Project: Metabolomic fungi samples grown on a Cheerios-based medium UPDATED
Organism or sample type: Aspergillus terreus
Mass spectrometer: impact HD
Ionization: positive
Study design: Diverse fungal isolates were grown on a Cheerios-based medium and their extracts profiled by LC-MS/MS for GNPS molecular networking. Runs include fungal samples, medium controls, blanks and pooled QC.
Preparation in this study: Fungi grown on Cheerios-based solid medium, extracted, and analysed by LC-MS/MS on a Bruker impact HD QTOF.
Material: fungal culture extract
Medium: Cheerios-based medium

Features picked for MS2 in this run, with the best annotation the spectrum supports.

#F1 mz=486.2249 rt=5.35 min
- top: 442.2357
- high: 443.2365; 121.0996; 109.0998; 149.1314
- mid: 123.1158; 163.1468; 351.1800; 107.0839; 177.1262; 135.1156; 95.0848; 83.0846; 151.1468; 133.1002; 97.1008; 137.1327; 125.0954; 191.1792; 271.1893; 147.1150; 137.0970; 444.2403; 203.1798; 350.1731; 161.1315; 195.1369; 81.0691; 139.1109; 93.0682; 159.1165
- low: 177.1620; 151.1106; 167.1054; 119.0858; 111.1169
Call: Composition C28H33NNaO5+; not identified further. Another ion of the same compound would help confirm this. (p = 0.95).
Peaks:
- m/z 81.0691 C6H9+
- m/z 83.0846 C6H11+
- m/z 95.0848 C7H11+
- m/z 97.1008 C7H13+
- m/z 109.0998 C8H13+
- m/z 111.1169 C8H15+
- m/z 119.0858 C9H11+
- m/z 121.0996 C9H13+
- m/z 123.1158 C9H15+
- m/z 125.0954 C8H13O+
- m/z 133.1002 C10H13+
- m/z 135.1156 C10H15+
- m/z 137.1327 C10H17+
- m/z 139.1109 C9H15O+
- m/z 149.1314 C11H17+
- m/z 151.1106 C10H15O+
- m/z 151.1468 C11H19+
- m/z 159.1165 C12H15+
- m/z 161.1315 C12H17+
- m/z 163.1468 C12H19+
- m/z 167.1054 C10H15O2+
- m/z 177.1262 C12H17O+
- m/z 191.1792 C14H23+
- m/z 195.1369 C12H19O2+
- m/z 203.1798 C15H23+
- m/z 271.1893 C15H27O4+
- m/z 442.2357 C27H33NNaO3+ loss of CO2

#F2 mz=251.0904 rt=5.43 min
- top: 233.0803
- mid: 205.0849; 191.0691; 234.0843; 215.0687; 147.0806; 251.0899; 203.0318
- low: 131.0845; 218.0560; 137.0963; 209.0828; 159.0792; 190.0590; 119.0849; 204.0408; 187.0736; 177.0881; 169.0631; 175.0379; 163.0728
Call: Composition C13H15O5+; not identified further. Class: Benzopyrans. (p = 1.00).
Peaks:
- m/z 147.0806 C10H11O+ loss of C3H4O4
- m/z 191.0691 C11H11O3+ loss of C2H4O2
- m/z 203.0318 C11H7O4+ loss of C2H8O
- m/z 205.0849 C12H13O3+ loss of CH2O2
- m/z 215.0687 C13H11O3+ loss of 2 H2O
- m/z 233.0803 C13H13O4+ loss of H2O
- m/z 251.0899 C13H15O5+ precursor

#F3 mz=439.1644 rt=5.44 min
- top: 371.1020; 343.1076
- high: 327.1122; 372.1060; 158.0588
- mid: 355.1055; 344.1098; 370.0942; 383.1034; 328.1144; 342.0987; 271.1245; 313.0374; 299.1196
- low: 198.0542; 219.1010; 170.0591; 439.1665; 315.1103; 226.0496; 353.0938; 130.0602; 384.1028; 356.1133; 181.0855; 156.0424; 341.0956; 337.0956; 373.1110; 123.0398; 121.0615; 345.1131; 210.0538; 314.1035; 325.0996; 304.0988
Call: Ion C27H23N2O4+, likely [M+H]+ of C27H22N2O4; structure open. (p = 0.92).
Structure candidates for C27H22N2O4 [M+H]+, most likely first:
- 0.11 Quinone C1-1, C=CC(C)(C)c1[nH]c2ccccc2c1C1=C(O)C(=O)C(c2c[nH]c3ccccc23)=C(O)C1=O
- 0.06 CC(C)=CCc1ccc2cc(C3=C(O)C(=O)C(c4cc5ccccc5[nH]4)=C(O)C3=O)[nH]c2c1
- 0.06 CC(C)=CCn1cc(C2=C(O)C(=O)C(c3c[nH]c4ccccc34)=C(O)C2=O)c2ccccc21
- 0.06 C=CC(C)(C)n1cc(C2=C(O)C(=O)C(c3c[nH]c4ccccc34)=C(O)C2=O)c2ccccc21
- 0.71 other
Peaks:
- m/z 158.0588 C10H8NO+
- m/z 170.0591 C11H8NO+
- m/z 198.0542 C12H8NO2+
- m/z 219.1010 C13H15O3+
- m/z 315.1103 C20H15N2O2+ loss of C7H8O2
- m/z 327.1122 C21H15N2O2+ loss of C6H8O2
- m/z 355.1055 C22H15N2O3+ loss of C5H8O
- m/z 370.0942 C22H14N2O4+•
- m/z 371.1020 C22H15N2O4+ loss of C5H8
- m/z 383.1034 C23H15N2O4+ loss of C4H8
- m/z 439.1665 C27H23N2O4+ precursor

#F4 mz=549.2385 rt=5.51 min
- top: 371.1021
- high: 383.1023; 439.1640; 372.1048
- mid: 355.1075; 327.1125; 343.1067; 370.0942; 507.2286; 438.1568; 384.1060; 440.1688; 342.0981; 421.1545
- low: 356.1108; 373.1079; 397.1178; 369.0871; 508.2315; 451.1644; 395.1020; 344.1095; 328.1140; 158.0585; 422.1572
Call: Unassigned.

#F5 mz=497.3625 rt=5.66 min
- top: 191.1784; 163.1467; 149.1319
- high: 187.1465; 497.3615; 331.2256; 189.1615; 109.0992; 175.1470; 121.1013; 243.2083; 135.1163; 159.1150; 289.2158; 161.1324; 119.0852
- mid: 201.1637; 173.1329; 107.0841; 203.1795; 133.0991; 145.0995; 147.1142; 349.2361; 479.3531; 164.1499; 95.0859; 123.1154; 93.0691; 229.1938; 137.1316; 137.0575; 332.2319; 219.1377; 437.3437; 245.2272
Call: Composition C32H49O4+; not identified further. Class: Prenol lipids. (p = 0.99).
Peaks:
- m/z 93.0691 C7H9+
- m/z 95.0859 C7H11+
- m/z 107.0841 C8H11+
- m/z 119.0852 C9H11+
- m/z 121.1013 C9H13+
- m/z 123.1154 C9H15+
- m/z 135.1163 C10H15+
- m/z 137.1316 C10H17+
- m/z 145.0995 C11H13+
- m/z 149.1319 C11H17+
- m/z 159.1150 C12H15+
- m/z 161.1324 C12H17+
- m/z 163.1467 C12H19+
- m/z 173.1329 C13H17+
- m/z 175.1470 C13H19+
- m/z 187.1465 C14H19+
- m/z 189.1615 C14H21+
- m/z 191.1784 C14H23+
- m/z 201.1637 C15H21+
- m/z 203.1795 C15H23+
- m/z 219.1377 C14H19O2+
- m/z 229.1938 C17H25+
- m/z 243.2083 C18H27+
- m/z 245.2272 C18H29+
- m/z 289.2158 C19H29O2+
- m/z 331.2256 C21H31O3+ loss of C11H18O
- m/z 349.2361 C21H33O4+ loss of C11H16
- m/z 479.3531 C32H47O3+ loss of H2O
- m/z 497.3615 C32H49O4+ precursor

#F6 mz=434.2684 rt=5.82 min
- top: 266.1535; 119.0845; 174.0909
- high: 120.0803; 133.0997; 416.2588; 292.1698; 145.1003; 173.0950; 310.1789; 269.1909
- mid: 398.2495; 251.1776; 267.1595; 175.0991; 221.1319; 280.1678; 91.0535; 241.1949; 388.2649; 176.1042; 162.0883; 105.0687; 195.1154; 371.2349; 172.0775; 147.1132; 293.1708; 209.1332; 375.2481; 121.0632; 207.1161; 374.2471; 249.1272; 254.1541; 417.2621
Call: Tentative composition C28H36NO3+. (p = 0.78).
Peaks:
- m/z 91.0535 C7H7+
- m/z 105.0687 C8H9+
- m/z 119.0845 C9H11+
- m/z 120.0803 C8H10N+
- m/z 121.0632 C8H9O+
- m/z 133.0997 C10H13+
- m/z 145.1003 C11H13+
- m/z 173.0950 C12H13O+
- m/z 174.0909 C11H12NO+
- m/z 175.0991 C11H13NO+•
- m/z 195.1154 C15H15+
- m/z 207.1161 C16H15+
- m/z 209.1332 C16H17+
- m/z 221.1319 C17H17+
- m/z 241.1949 C18H25+ loss of C10H11NO3
- m/z 249.1272 C18H17O+ loss of C10H19NO2
- m/z 251.1776 C19H23+ loss of C9H13NO3
- m/z 254.1541 C17H20NO+ loss of C11H16O2
- m/z 266.1535 C18H20NO+ loss of C10H16O2
- m/z 269.1909 C19H25O+ loss of C9H11NO2
- m/z 280.1678 C19H22NO+ loss of C9H14O2
- m/z 292.1698 C20H22NO+ loss of C8H14O2
- m/z 310.1789 C20H24NO2+ loss of C8H12O
- m/z 371.2349 C27H31O+ loss of CH5NO2
- m/z 374.2471 C26H32NO+ loss of C2H4O2
- m/z 388.2649 C27H34NO+ loss of CH2O2
- m/z 416.2588 C28H34NO2+ loss of H2O

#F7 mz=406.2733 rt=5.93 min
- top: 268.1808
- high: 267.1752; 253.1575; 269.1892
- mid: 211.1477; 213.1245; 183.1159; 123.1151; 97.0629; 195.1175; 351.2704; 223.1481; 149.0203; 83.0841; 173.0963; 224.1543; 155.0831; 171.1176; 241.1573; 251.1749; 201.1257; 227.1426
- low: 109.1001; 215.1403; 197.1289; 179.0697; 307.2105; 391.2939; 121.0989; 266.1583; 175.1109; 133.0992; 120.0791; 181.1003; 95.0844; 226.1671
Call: Unknown.

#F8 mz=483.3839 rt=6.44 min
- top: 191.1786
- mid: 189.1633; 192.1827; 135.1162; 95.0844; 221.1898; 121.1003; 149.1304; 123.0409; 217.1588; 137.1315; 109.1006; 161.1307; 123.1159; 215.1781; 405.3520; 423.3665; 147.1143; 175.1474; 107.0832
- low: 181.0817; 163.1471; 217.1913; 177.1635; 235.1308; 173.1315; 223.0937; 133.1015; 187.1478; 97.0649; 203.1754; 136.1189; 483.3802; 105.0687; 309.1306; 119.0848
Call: Ion C32H51O3+, likely [M+H]+ of C32H50O3; structure open. Class: Prenol lipids. (p = 0.81).
Peaks:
- m/z 95.0844 C7H11+
- m/z 109.1006 C8H13+
- m/z 121.1003 C9H13+
- m/z 123.1159 C9H15+
- m/z 135.1162 C10H15+
- m/z 137.1315 C10H17+
- m/z 161.1307 C12H17+
- m/z 163.1471 C12H19+
- m/z 175.1474 C13H19+
- m/z 189.1633 C14H21+
- m/z 191.1786 C14H23+
- m/z 215.1781 C16H23+
- m/z 217.1588 C15H21O+
- m/z 221.1898 C15H25O+
- m/z 405.3520 C30H45+ loss of C2H6O3
- m/z 483.3802 C32H51O3+ precursor
